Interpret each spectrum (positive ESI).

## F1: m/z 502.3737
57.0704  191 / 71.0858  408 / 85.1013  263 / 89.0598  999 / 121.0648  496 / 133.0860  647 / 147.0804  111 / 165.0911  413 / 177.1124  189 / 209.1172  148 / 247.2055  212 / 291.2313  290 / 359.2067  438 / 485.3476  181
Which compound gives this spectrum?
The ion is C27H52NO7+. Likely class: Benzene and substituted derivatives. Confidence 1.00. Elutes at 4.8 min.
Annotated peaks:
- 485.3476 C27H49O7+ (loss of NH3)
- 359.2067 C18H31O7+ (loss of C9H21N)
- 247.2055 C17H27O+
- 209.1172 C12H17O3+
- 165.0911 C10H13O2+
- 147.0804 C10H11O+
- 121.0648 C8H9O+
- 85.1013 C6H13+
- 71.0858 C5H11+
- 57.0704 C4H9+

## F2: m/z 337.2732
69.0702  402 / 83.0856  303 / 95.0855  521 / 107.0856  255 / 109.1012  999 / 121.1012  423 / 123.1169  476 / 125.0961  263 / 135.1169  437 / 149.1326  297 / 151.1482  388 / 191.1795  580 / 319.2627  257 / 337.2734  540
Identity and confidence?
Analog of FA 18:2; mass difference +56.0262, +C3H4O. Ion C21H37O3+, neutral C21H36O3. The formula is firmer than the structure. Elutes at 4.8 min.
Annotated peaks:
- 337.2734 precursor
- 319.2627 C21H35O2+ (loss of H2O)
- 151.1482 C11H19+ (loss of C10H18O3)
- 149.1326 C11H17+ (loss of C10H20O3)
- 135.1169 C10H15+
- 125.0961 C8H13O+
- 123.1169 C9H15+
- 121.1012 C9H13+
- 109.1012 C8H13+
- 107.0856 C8H11+
- 95.0855 C7H11+
- 83.0856 C6H11+
- 69.0702 C5H9+

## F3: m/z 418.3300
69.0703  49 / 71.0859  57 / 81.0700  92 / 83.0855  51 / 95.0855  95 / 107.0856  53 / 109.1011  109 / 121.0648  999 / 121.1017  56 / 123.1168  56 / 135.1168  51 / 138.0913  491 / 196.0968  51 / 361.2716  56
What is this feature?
Ion C26H44NO3+, likely [M+H]+ of C26H43NO3; structure open. Likely class: Phenols. Confidence 0.78. Elutes at 4.8 min.
Annotated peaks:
- 196.0968 C10H14NO3+
- 138.0913 C8H12NO+
- 135.1168 C10H15+
- 123.1168 C9H15+
- 121.1017 C9H13+
- 121.0648 C8H9O+
- 109.1011 C8H13+
- 107.0856 C8H11+
- 95.0855 C7H11+
- 83.0855 C6H11+
- 81.0700 C6H9+
- 71.0859 C5H11+
- 69.0703 C5H9+

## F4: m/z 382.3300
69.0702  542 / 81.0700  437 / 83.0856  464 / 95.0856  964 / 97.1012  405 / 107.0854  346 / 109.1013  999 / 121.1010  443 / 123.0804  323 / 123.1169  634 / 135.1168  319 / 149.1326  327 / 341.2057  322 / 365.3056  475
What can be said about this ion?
Ion C23H44NO3+, likely [M+NH4]+ of C23H40O3; structure open. Confidence 0.92. Elutes at 4.8 min.
Annotated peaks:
- 365.3056 C23H41O3+ (loss of NH3)
- 149.1326 C11H17+
- 135.1168 C10H15+
- 123.1169 C9H15+
- 123.0804 C8H11O+
- 121.1010 C9H13+
- 109.1013 C8H13+
- 107.0854 C8H11+
- 97.1012 C7H13+
- 95.0856 C7H11+
- 83.0856 C6H11+
- 81.0700 C6H9+
- 69.0702 C5H9+

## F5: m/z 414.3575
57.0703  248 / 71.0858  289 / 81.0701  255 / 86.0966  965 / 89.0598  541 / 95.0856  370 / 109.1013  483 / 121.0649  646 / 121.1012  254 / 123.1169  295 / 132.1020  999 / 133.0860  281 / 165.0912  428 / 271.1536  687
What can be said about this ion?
The ion is C24H48NO4+. Likely class: Carboxylic acids and derivatives. Confidence 1.00. Elutes at 4.9 min.
Annotated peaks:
- 165.0912 C10H13O2+
- 132.1020 C6H14NO2+
- 123.1169 C9H15+
- 121.1012 C9H13+
- 121.0649 C8H9O+
- 109.1013 C8H13+
- 95.0856 C7H11+
- 86.0966 C5H12N+
- 81.0701 C6H9+
- 71.0858 C5H11+
- 57.0703 C4H9+

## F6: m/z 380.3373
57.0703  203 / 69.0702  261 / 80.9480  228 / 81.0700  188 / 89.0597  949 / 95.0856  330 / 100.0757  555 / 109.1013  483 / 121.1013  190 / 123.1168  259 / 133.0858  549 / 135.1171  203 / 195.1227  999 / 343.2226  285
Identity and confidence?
The ion is C20H46NO5+. Likely class: Organooxygen compounds. Confidence 0.99. Elutes at 4.9 min.
Annotated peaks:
- 195.1227 C8H19O5+ (loss of C12H27N)
- 135.1171 C10H15+
- 123.1168 C9H15+
- 121.1013 C9H13+
- 109.1013 C8H13+
- 95.0856 C7H11+
- 81.0700 C6H9+
- 69.0702 C5H9+
- 57.0703 C4H9+

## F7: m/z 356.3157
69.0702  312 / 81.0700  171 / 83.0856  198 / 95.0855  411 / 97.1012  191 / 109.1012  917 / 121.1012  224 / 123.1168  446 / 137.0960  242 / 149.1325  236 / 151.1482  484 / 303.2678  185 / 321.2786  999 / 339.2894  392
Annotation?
Ion C21H42NO3+, likely [M+NH4]+ of C21H38O3; structure open. Confidence 0.98. Elutes at 4.9 min.
Annotated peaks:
- 339.2894 C21H39O3+ (loss of NH3)
- 321.2786 C21H37O2+ (loss of H2O + NH3)
- 303.2678 C21H35O+ (loss of 2 H2O + NH3)
- 151.1482 C11H19+
- 149.1325 C11H17+
- 137.0960 C9H13O+
- 123.1168 C9H15+
- 121.1012 C9H13+
- 109.1012 C8H13+
- 97.1012 C7H13+
- 95.0855 C7H11+
- 83.0856 C6H11+
- 81.0700 C6H9+
- 69.0702 C5H9+

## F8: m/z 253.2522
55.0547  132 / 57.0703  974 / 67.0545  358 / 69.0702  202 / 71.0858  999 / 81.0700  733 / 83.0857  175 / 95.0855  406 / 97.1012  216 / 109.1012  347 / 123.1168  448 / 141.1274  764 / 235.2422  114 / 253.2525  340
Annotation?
The ion is C17H33O+. Confidence 1.00. Elutes at 4.9 min.
Annotated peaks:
- 253.2525 precursor
- 235.2422 C17H31+ (loss of H2O)
- 141.1274 C9H17O+ (loss of C8H16)
- 123.1168 C9H15+ (loss of C8H18O)
- 109.1012 C8H13+ (loss of C9H20O)
- 97.1012 C7H13+ (loss of C10H20O)
- 95.0855 C7H11+ (loss of C10H22O)
- 83.0857 C6H11+ (loss of C11H22O)
- 81.0700 C6H9+ (loss of C11H24O)
- 71.0858 C5H11+ (loss of C12H22O)
- 69.0702 C5H9+ (loss of C12H24O)
- 67.0545 C5H7+ (loss of C12H26O)
- 57.0703 C4H9+ (loss of C13H24O)
- 55.0547 C4H7+ (loss of C13H26O)

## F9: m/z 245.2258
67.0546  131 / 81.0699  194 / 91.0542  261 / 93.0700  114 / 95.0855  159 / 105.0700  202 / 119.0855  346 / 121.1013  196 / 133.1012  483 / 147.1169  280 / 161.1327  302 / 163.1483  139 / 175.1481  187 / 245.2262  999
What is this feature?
The ion is C18H29+. Confidence 1.00. Elutes at 4.9 min.
Annotated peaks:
- 245.2262 precursor
- 175.1481 C13H19+ (loss of C5H10)
- 163.1483 C12H19+ (loss of C6H10)
- 161.1327 C12H17+ (loss of C6H12)
- 147.1169 C11H15+ (loss of C7H14)
- 133.1012 C10H13+ (loss of C8H16)
- 121.1013 C9H13+ (loss of C9H16)
- 119.0855 C9H11+ (loss of C9H18)
- 105.0700 C8H9+ (loss of C10H20)
- 95.0855 C7H11+ (loss of C11H18)
- 93.0700 C7H9+ (loss of C11H20)
- 91.0542 C7H7+ (loss of C11H22)
- 81.0699 C6H9+ (loss of C12H20)
- 67.0546 C5H7+ (loss of C13H22)

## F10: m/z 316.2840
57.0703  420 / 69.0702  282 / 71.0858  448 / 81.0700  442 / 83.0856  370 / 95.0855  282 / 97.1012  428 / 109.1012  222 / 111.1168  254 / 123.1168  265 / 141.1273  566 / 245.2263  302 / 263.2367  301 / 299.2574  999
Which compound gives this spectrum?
Level 3: related to the [M+NH4]+ ion of Neodihydroprotolichesterinic acid, CC1C(=O)OC(CCCCCCCCCC(C)(C)C)C1C(=O)O, with -CO (-27.9949 Da). Likely C18H34O3, observed as [M+NH4]+. The scaffold is a hypothesis. Elutes at 4.9 min.
Annotated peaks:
- 299.2574 C18H35O3+ (loss of NH3)
- 263.2367 C18H31O+ (loss of 2 H2O + NH3)
- 245.2263 C18H29+ (loss of H9NO3)
- 123.1168 C9H15+ (loss of C9H23NO3)
- 111.1168 C8H15+
- 109.1012 C8H13+
- 97.1012 C7H13+
- 95.0855 C7H11+
- 83.0856 C6H11+
- 81.0700 C6H9+
- 71.0858 C5H11+
- 69.0702 C5H9+
- 57.0703 C4H9+

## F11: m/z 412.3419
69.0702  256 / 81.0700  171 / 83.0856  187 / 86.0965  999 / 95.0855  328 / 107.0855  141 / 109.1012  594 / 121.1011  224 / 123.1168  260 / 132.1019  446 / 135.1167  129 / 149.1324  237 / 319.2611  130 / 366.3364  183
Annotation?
The ion is C24H46NO4+. Likely class: Carboxylic acids and derivatives. Confidence 1.00. Elutes at 5.0 min.
Annotated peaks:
- 366.3364 C23H44NO2+ (loss of CH2O2)
- 149.1324 C11H17+
- 135.1167 C10H15+
- 132.1019 C6H14NO2+
- 123.1168 C9H15+
- 121.1011 C9H13+
- 109.1012 C8H13+
- 107.0855 C8H11+
- 95.0855 C7H11+
- 86.0965 C5H12N+
- 83.0856 C6H11+
- 81.0700 C6H9+
- 69.0702 C5H9+

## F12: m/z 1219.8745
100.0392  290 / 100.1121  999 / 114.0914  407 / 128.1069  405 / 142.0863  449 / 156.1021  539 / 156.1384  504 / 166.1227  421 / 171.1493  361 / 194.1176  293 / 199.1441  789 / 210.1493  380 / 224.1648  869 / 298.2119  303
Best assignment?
Ion C62H115N12O12+, likely [M+NH4]+ of C62H111N11O12; structure open. Confidence 0.99. Elutes at 5.0 min.
Annotated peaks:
- 298.2119 C15H28N3O3+
- 224.1648 C13H22NO2+
- 210.1493 C12H20NO2+
- 199.1441 C10H19N2O2+
- 194.1176 C11H16NO2+
- 171.1493 C9H19N2O+
- 166.1227 C10H16NO+
- 156.1384 C9H18NO+
- 156.1021 C8H14NO2+
- 142.0863 C7H12NO2+
- 128.1069 C7H14NO+
- 114.0914 C6H12NO+
- 100.1121 C6H14N+
- 100.0392 C4H6NO2+

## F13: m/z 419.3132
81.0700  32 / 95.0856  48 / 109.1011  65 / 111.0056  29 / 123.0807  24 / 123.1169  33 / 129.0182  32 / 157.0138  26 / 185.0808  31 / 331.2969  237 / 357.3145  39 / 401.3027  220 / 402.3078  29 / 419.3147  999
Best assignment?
Ion C24H44NaO4+, likely [M+Na]+ of C24H44O4; structure open. Confidence 0.96. Elutes at 5.0 min.
Annotated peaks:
- 419.3147 precursor
- 401.3027 C24H42NaO3+ (loss of H2O)
- 357.3145 C23H42NaO+ (loss of CH2O3)
- 331.2969 C21H40NaO+ (loss of C3H4O3)
- 185.0808 C9H13O4+
- 129.0182 C5H5O4+
- 123.1169 C9H15+
- 123.0807 C8H11O+
- 111.0056 C3H4NaO3+
- 109.1011 C8H13+
- 95.0856 C7H11+
- 81.0700 C6H9+

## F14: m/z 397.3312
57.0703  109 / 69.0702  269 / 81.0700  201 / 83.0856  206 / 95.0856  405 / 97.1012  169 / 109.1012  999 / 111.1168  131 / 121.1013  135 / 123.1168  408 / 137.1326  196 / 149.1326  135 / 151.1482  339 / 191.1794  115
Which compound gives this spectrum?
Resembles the [M+H]+ spectrum of FA 22:1 (m/z 339.3258); the precursor differs by +C2H2O2. Formula C24H44O4, [M+H]+. The scaffold is a hypothesis. Elutes at 5.0 min.
Annotated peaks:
- 191.1794 C14H23+
- 151.1482 C11H19+
- 149.1326 C11H17+
- 137.1326 C10H17+
- 123.1168 C9H15+
- 121.1013 C9H13+
- 111.1168 C8H15+
- 109.1012 C8H13+
- 97.1012 C7H13+
- 95.0856 C7H11+
- 83.0856 C6H11+
- 81.0700 C6H9+
- 69.0702 C5H9+
- 57.0703 C4H9+

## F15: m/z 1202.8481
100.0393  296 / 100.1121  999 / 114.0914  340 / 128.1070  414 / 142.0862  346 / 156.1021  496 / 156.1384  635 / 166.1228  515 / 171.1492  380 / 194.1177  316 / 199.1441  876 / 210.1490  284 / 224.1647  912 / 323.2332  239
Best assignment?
The ion is C62H112N11O12+. Likely class: Peptidomimetics. Confidence 1.00. Elutes at 5.0 min.
Annotated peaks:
- 323.2332 C18H31N2O3+
- 224.1647 C13H22NO2+
- 210.1490 C12H20NO2+
- 199.1441 C10H19N2O2+
- 194.1177 C11H16NO2+
- 171.1492 C9H19N2O+
- 166.1228 C10H16NO+
- 156.1384 C9H18NO+
- 156.1021 C8H14NO2+
- 142.0862 C7H12NO2+
- 128.1070 C7H14NO+
- 114.0914 C6H12NO+
- 100.1121 C6H14N+
- 100.0393 C4H6NO2+

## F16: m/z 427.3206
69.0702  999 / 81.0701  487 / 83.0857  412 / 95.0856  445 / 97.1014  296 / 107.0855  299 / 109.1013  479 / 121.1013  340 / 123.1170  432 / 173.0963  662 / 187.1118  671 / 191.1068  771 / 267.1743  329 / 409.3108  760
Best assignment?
The ion is C28H43O3+. Confidence 1.00. Elutes at 5.1 min.
Annotated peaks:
- 409.3108 C28H41O2+ (loss of H2O)
- 267.1743 C19H23O+ (loss of C9H20O2)
- 191.1068 C12H15O2+
- 187.1118 C13H15O+
- 173.0963 C12H13O+
- 123.1170 C9H15+
- 121.1013 C9H13+
- 109.1013 C8H13+
- 107.0855 C8H11+
- 97.1014 C7H13+
- 95.0856 C7H11+
- 83.0857 C6H11+
- 81.0701 C6H9+
- 69.0702 C5H9+

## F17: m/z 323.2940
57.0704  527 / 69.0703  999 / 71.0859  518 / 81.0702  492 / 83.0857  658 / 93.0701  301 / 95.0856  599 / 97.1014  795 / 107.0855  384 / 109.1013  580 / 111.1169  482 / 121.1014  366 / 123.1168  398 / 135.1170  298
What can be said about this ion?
The ion is C21H39O2+. Likely class: Fatty Acyls. Confidence 1.00. Elutes at 5.1 min.
Annotated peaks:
- 135.1170 C10H15+ (loss of C11H24O2)
- 123.1168 C9H15+
- 121.1014 C9H13+
- 111.1169 C8H15+
- 109.1013 C8H13+
- 107.0855 C8H11+
- 97.1014 C7H13+
- 95.0856 C7H11+
- 93.0701 C7H9+
- 83.0857 C6H11+
- 81.0702 C6H9+
- 71.0859 C5H11+
- 69.0703 C5H9+
- 57.0704 C4H9+

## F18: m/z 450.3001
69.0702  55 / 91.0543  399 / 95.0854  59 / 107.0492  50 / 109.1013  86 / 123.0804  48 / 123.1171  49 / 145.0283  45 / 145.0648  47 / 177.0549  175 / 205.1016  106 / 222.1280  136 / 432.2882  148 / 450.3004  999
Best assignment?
Precursor ion composition C29H40NO3+; no structure assigned. Elutes at 5.1 min.
Annotated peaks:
- 450.3004 precursor
- 432.2882 C29H38NO2+ (loss of H2O)
- 222.1280 C16H16N+
- 205.1016 C16H13+
- 177.0549 C10H9O3+
- 145.0648 C10H9O+
- 145.0283 C9H5O2+
- 123.1171 C9H15+
- 123.0804 C8H11O+
- 109.1013 C8H13+
- 107.0492 C7H7O+
- 95.0854 C7H11+
- 91.0543 C7H7+
- 69.0702 C5H9+

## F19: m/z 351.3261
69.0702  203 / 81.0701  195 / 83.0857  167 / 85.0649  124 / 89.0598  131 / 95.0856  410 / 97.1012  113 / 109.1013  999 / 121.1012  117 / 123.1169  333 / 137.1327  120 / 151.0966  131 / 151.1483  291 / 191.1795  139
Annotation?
Ion C23H43O2+, likely [M+H]+ of C23H42O2; structure open. Confidence 0.79. Elutes at 5.1 min.
Annotated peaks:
- 191.1795 C14H23+ (loss of C9H20O2)
- 151.1483 C11H19+
- 137.1327 C10H17+
- 123.1169 C9H15+
- 121.1012 C9H13+
- 109.1013 C8H13+
- 97.1012 C7H13+
- 95.0856 C7H11+
- 85.0649 C5H9O+
- 83.0857 C6H11+
- 81.0701 C6H9+
- 69.0702 C5H9+

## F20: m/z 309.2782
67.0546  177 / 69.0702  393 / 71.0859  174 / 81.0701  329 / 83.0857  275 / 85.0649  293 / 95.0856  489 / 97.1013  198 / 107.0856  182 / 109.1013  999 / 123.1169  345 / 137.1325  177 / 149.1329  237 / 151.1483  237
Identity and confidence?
The ion is C20H37O2+. Likely class: Fatty Acyls. Confidence 1.00. Elutes at 5.1 min.
Annotated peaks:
- 151.1483 C11H19+ (loss of C9H18O2)
- 149.1329 C11H17+ (loss of C9H20O2)
- 137.1325 C10H17+ (loss of C10H20O2)
- 123.1169 C9H15+ (loss of C11H22O2)
- 109.1013 C8H13+
- 107.0856 C8H11+
- 97.1013 C7H13+
- 95.0856 C7H11+
- 85.0649 C5H9O+
- 83.0857 C6H11+
- 81.0701 C6H9+
- 71.0859 C5H11+
- 69.0702 C5H9+
- 67.0546 C5H7+

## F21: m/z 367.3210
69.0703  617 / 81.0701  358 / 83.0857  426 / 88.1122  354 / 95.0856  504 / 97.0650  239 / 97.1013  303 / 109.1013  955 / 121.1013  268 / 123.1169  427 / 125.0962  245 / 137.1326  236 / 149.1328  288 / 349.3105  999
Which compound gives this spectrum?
The ion is C23H43O3+. Confidence 0.97. Elutes at 5.1 min.
Annotated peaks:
- 349.3105 C23H41O2+ (loss of H2O)
- 149.1328 C11H17+
- 137.1326 C10H17+
- 125.0962 C8H13O+
- 123.1169 C9H15+
- 121.1013 C9H13+
- 109.1013 C8H13+
- 97.1013 C7H13+
- 97.0650 C6H9O+
- 95.0856 C7H11+
- 83.0857 C6H11+
- 81.0701 C6H9+
- 69.0703 C5H9+

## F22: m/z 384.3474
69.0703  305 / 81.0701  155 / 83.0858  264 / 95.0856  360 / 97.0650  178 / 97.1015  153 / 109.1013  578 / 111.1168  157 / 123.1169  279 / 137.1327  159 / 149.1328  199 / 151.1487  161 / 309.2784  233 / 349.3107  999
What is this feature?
Ion C23H46NO3+, likely [M+NH4]+ of C23H42O3; structure open. Confidence 0.96. Elutes at 5.1 min.
Annotated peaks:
- 349.3107 C23H41O2+ (loss of H2O + NH3)
- 309.2784 C20H37O2+ (loss of C3H9NO)
- 151.1487 C11H19+
- 149.1328 C11H17+
- 137.1327 C10H17+
- 123.1169 C9H15+
- 111.1168 C8H15+
- 109.1013 C8H13+
- 97.1015 C7H13+
- 97.0650 C6H9O+
- 95.0856 C7H11+
- 83.0858 C6H11+
- 81.0701 C6H9+
- 69.0703 C5H9+

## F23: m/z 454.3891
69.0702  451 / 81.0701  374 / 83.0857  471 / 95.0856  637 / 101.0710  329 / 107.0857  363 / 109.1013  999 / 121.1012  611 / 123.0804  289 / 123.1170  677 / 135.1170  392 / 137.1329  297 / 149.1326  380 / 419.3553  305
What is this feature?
Ion C27H52NO4+, likely [M+NH4]+ of C27H48O4; structure open. Confidence 0.98. Elutes at 5.2 min.
Annotated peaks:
- 149.1326 C11H17+
- 137.1329 C10H17+
- 135.1170 C10H15+
- 123.1170 C9H15+
- 123.0804 C8H11O+
- 121.1012 C9H13+
- 109.1013 C8H13+
- 107.0857 C8H11+
- 95.0856 C7H11+
- 83.0857 C6H11+
- 81.0701 C6H9+
- 69.0702 C5H9+

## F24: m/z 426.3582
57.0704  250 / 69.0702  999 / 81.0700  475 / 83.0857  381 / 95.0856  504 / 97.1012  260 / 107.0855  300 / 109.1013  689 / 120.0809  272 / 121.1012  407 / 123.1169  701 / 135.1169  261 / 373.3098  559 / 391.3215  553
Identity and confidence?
The ion is C25H48NO4+. Confidence 0.95. Elutes at 5.2 min.
Annotated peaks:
- 391.3215 C25H43O3+ (loss of H2O + NH3)
- 373.3098 C25H41O2+ (loss of 2 H2O + NH3)
- 135.1169 C10H15+
- 123.1169 C9H15+
- 121.1012 C9H13+
- 109.1013 C8H13+
- 107.0855 C8H11+
- 97.1012 C7H13+
- 95.0856 C7H11+
- 83.0857 C6H11+
- 81.0700 C6H9+
- 69.0702 C5H9+
- 57.0704 C4H9+

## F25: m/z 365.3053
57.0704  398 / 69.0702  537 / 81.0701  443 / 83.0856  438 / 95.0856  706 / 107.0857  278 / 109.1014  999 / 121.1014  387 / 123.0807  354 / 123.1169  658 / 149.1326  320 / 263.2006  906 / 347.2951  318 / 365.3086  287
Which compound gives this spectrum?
The ion is C23H41O3+. Confidence 0.96. Elutes at 5.2 min.
Annotated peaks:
- 365.3086 precursor
- 347.2951 C23H39O2+ (loss of H2O)
- 263.2006 C17H27O2+ (loss of C6H14O)
- 149.1326 C11H17+
- 123.1169 C9H15+
- 123.0807 C8H11O+
- 121.1014 C9H13+
- 109.1014 C8H13+
- 107.0857 C8H11+
- 95.0856 C7H11+
- 83.0856 C6H11+
- 81.0701 C6H9+
- 69.0702 C5H9+
- 57.0704 C4H9+

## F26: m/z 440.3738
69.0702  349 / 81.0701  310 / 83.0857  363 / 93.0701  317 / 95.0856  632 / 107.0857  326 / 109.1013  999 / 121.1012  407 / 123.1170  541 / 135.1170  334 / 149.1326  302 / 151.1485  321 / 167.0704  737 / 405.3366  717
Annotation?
Ion C26H50NO4+, likely [M+NH4]+ of C26H46O4; structure open. Confidence 0.96. Elutes at 5.2 min.
Annotated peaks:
- 405.3366 C26H45O3+ (loss of H2O + NH3)
- 167.0704 C9H11O3+
- 151.1485 C11H19+
- 149.1326 C11H17+
- 135.1170 C10H15+
- 123.1170 C9H15+
- 121.1012 C9H13+
- 109.1013 C8H13+
- 107.0857 C8H11+
- 95.0856 C7H11+
- 93.0701 C7H9+
- 83.0857 C6H11+
- 81.0701 C6H9+
- 69.0702 C5H9+

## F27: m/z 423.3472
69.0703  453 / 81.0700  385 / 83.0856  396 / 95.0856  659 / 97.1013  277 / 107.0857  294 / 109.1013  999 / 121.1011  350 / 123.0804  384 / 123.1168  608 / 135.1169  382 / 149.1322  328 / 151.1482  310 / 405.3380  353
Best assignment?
The ion is C26H47O4+. Confidence 0.94. Elutes at 5.2 min.
Annotated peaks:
- 405.3380 C26H45O3+ (loss of H2O)
- 151.1482 C11H19+
- 149.1322 C11H17+
- 135.1169 C10H15+
- 123.1168 C9H15+
- 123.0804 C8H11O+
- 121.1011 C9H13+
- 109.1013 C8H13+
- 107.0857 C8H11+
- 97.1013 C7H13+
- 95.0856 C7H11+
- 83.0856 C6H11+
- 81.0700 C6H9+
- 69.0703 C5H9+

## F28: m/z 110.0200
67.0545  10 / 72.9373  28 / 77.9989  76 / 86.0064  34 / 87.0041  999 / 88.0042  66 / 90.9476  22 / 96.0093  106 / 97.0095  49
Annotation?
No annotation. Elutes at 5.2 min.

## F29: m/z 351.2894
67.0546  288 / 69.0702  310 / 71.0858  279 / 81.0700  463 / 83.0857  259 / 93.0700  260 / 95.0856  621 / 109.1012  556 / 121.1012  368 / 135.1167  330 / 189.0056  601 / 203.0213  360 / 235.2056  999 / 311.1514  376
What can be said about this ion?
The ion is C22H39O3+. Confidence 1.00. Elutes at 5.3 min.
Annotated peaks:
- 235.2056 C16H27O+ (loss of C6H12O2)
- 135.1167 C10H15+
- 121.1012 C9H13+
- 109.1012 C8H13+
- 95.0856 C7H11+
- 93.0700 C7H9+
- 83.0857 C6H11+
- 81.0700 C6H9+
- 71.0858 C5H11+
- 69.0702 C5H9+
- 67.0546 C5H7+

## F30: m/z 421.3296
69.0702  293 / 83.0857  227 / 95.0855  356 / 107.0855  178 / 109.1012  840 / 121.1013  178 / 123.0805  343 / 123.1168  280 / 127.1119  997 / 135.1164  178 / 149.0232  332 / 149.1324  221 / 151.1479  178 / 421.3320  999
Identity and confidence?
The ion is C26H45O4+. Confidence 0.98. Elutes at 5.3 min.
Annotated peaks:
- 421.3320 precursor
- 151.1479 C11H19+
- 149.1324 C11H17+
- 149.0232 C8H5O3+
- 135.1164 C10H15+
- 127.1119 C8H15O+
- 123.1168 C9H15+
- 123.0805 C8H11O+
- 121.1013 C9H13+
- 109.1012 C8H13+
- 107.0855 C8H11+
- 95.0855 C7H11+
- 83.0857 C6H11+
- 69.0702 C5H9+

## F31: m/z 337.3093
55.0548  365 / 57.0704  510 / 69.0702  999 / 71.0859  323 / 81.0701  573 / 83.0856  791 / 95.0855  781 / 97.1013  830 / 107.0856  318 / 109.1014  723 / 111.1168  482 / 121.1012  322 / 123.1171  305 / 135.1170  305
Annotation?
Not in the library, but it fragments like FA 22:1 offset by -2.0157 = -H2. Formula C22H40O2, [M+H]+. Most simply two fewer hydrogens (one more ring or double bond), position undetermined. The scaffold is a hypothesis. Elutes at 5.3 min.
Annotated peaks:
- 135.1170 C10H15+
- 123.1171 C9H15+
- 121.1012 C9H13+
- 111.1168 C8H15+
- 109.1014 C8H13+
- 107.0856 C8H11+
- 97.1013 C7H13+
- 95.0855 C7H11+
- 83.0856 C6H11+
- 81.0701 C6H9+
- 71.0859 C5H11+
- 69.0702 C5H9+
- 57.0704 C4H9+
- 55.0548 C4H7+

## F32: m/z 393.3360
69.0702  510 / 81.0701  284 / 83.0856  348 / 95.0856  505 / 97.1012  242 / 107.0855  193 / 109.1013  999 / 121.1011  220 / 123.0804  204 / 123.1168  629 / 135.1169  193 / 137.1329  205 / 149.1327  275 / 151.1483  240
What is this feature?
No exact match. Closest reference: MG 18:1 ([M+H-H2O]+ 339.2894), shifted by +54.0470 (+C4H6). That gives C25H45O3+. Treat the relationship as a lead only. Elutes at 5.3 min.
Annotated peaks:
- 151.1483 C11H19+
- 149.1327 C11H17+
- 137.1329 C10H17+
- 135.1169 C10H15+
- 123.1168 C9H15+
- 121.1011 C9H13+
- 109.1013 C8H13+
- 107.0855 C8H11+
- 97.1012 C7H13+
- 95.0856 C7H11+
- 83.0856 C6H11+
- 81.0701 C6H9+
- 69.0702 C5H9+

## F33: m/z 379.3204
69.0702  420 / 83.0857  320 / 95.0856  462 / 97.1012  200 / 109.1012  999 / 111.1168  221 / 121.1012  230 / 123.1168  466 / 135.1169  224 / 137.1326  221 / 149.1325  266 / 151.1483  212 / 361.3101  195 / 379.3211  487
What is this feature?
Best ion formula, uncertain: C24H43O3+. Confidence 0.76. Elutes at 5.3 min.
Annotated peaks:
- 379.3211 precursor
- 361.3101 C24H41O2+ (loss of H2O)
- 151.1483 C11H19+
- 149.1325 C11H17+
- 137.1326 C10H17+
- 135.1169 C10H15+
- 123.1168 C9H15+
- 121.1012 C9H13+
- 111.1168 C8H15+
- 109.1012 C8H13+
- 97.1012 C7H13+
- 95.0856 C7H11+
- 83.0857 C6H11+
- 69.0702 C5H9+

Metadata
Source given for the study: environmental samples
Mass spectrometer: Q Exactive
Preparation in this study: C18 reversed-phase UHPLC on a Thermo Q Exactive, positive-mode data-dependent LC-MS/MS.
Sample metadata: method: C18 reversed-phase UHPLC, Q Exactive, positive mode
Title: EMP 500 Metabolomics
Tags: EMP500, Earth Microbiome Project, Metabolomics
